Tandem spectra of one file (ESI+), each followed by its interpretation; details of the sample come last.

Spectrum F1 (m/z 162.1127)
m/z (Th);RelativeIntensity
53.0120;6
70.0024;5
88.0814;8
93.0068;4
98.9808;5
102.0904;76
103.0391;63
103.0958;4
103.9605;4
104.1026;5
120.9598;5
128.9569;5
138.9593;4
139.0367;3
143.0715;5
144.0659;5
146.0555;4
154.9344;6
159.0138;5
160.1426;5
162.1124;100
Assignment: Composition C7H16NO3+; not identified further. Retention time: 17 s.
Peak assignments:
- 162.1124 = C7H16NO3+ precursor
- 103.0391 = C4H7O3+ (loss of C3H9N)
- 102.0904 = C5H12NO+ (loss of C2H4O2)

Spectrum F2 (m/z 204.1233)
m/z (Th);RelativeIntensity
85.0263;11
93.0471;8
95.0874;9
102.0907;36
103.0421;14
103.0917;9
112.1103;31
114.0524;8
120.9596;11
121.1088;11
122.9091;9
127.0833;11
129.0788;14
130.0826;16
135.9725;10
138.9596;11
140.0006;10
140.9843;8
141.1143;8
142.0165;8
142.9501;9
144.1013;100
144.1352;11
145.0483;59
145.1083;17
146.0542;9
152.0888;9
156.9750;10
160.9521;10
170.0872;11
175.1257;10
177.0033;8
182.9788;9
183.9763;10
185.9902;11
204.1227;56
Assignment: Composition C9H18NO4+; not identified further. Retention time: 17 s.
Peak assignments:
- 204.1227 = C9H18NO4+ precursor
- 145.0483 = C6H9O4+ (loss of C3H9N)
- 144.1013 = C7H14NO2+ (loss of C2H4O2)
- 112.1103 = C7H14N+ (loss of C2H4O4)
- 102.0907 = C5H12NO+ (loss of C4H6O3)

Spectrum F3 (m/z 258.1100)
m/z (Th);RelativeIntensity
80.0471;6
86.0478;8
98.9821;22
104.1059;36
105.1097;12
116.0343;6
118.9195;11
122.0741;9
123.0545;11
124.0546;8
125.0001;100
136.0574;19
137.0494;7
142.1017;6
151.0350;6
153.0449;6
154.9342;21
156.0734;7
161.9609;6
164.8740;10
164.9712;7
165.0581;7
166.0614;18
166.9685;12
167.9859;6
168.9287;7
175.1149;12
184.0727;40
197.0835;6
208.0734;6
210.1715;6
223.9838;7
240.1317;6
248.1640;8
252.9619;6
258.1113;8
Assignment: Composition C8H21NO6P+; not identified further. Retention time: 21 s.
Peak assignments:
- 258.1113 = C8H21NO6P+ precursor
- 208.0734 = C7H15NO4P+ (loss of CH6O2)
- 184.0727 = C5H15NO4P+ (loss of C3H6O2)
- 166.0614 = C5H13NO3P+ (loss of C3H8O3)
- 125.0001 = C2H6O4P+ (loss of C6H15NO2)
- 116.0343 = C4H6NO3+ (loss of C4H15O3P)
- 104.1059 = C5H14NO+ (loss of C3H7O5P)

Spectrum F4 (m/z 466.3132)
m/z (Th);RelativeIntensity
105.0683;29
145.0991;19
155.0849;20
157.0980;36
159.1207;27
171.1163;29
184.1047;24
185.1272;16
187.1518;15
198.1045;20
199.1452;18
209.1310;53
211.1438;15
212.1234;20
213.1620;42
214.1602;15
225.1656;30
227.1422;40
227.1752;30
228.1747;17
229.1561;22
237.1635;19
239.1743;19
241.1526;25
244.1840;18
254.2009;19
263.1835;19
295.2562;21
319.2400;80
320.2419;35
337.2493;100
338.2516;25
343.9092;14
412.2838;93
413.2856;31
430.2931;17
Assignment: Composition C26H44NO6+; not identified further. Likely class: Steroids and steroid derivatives. Retention time: 370 s.
Peak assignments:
- 430.2931 = C26H40NO4+ (loss of 2 H2O)
- 412.2838 = C26H38NO3+ (loss of 3 H2O)
- 337.2493 = C24H33O+ (loss of C2H11NO5)
- 319.2400 = C24H31+ (loss of C2H13NO6)
- 263.1835 = C13H27O5+
- 237.1635 = C18H21+
- 229.1561 = C16H21O+
- 228.1747 = C16H22N+
- 227.1422 = C16H19O+
- 213.1620 = C16H21+
- 209.1310 = C16H17+
- 171.1163 = C13H15+
- 155.0849 = C12H11+
- 105.0683 = C8H9+

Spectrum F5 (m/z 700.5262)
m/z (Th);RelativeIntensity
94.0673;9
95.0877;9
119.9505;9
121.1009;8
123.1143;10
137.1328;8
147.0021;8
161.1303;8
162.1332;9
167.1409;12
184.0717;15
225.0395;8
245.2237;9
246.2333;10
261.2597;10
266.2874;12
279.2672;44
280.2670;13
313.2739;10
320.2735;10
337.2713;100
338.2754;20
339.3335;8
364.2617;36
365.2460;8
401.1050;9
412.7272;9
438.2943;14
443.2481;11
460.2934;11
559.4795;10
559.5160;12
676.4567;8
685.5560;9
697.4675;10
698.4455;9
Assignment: Composition C39H75NO7P+; not identified further. Likely class: Glycerophospholipids. Retention time: 802 s.
Peak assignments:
- 438.2943 = C21H45NO6P+
- 337.2713 = C21H37O3+
- 313.2739 = C19H37O3+
- 279.2672 = C19H35O+
- 245.2237 = C18H29+
- 184.0717 = C5H15NO4P+
- 137.1328 = C10H17+
- 121.1009 = C9H13+

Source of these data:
Species: Homo sapiens
Acquired on: maXis
Method: aqueous extract, maXis
Material: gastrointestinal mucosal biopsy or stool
Dataset: Human dataset
Keywords: Human, Gastrointestinal tract
Repository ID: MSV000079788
